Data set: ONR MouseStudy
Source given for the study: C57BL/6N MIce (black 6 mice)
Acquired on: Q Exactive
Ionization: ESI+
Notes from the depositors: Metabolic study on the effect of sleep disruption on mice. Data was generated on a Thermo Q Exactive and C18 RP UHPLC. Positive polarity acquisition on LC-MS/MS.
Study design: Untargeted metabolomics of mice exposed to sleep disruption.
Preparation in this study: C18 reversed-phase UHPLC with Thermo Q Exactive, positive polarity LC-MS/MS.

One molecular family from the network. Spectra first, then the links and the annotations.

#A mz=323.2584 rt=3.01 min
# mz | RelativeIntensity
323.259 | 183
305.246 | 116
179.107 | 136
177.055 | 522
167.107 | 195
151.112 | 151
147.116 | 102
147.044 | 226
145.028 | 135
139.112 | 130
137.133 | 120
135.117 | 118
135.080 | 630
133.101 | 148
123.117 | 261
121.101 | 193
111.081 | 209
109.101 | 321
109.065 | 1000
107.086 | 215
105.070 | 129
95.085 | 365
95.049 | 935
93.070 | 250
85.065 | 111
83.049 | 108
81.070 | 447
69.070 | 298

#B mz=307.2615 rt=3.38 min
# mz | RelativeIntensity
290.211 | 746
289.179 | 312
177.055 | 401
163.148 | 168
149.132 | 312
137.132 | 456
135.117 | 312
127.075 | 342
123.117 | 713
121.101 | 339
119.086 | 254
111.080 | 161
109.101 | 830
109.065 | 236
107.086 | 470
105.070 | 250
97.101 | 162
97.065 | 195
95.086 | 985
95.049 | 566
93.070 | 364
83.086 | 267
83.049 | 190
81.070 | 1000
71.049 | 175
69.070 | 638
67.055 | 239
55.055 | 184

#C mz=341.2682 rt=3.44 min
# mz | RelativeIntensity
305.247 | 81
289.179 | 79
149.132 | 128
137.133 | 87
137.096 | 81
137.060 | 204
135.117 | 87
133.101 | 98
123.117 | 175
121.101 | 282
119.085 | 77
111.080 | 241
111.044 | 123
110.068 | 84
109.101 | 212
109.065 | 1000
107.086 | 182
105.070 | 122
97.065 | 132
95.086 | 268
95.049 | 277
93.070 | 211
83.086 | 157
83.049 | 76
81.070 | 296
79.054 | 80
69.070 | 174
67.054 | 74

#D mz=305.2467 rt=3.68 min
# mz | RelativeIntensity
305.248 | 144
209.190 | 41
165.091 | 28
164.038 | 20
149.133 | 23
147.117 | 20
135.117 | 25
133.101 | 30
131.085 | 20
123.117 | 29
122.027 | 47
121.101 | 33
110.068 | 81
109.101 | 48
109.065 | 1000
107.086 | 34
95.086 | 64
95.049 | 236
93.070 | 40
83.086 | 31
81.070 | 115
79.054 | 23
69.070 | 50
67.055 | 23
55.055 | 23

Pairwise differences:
C - B: 34.007 (+H2O2)
C - D: 36.021 (+H4O2)
C - A: 18.010 (+H2O)

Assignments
B: Level 3: C20H34O2 | [M+H]+ | FA 18:3 ethyl ester or isomer. The spectrum does not separate it from FA 20:3. Compound class: fatty acid ester.
C: The ion is C20H37O4+.
D: Ion formula probably C20H33O2+.
A: The ion is C20H35O3+.
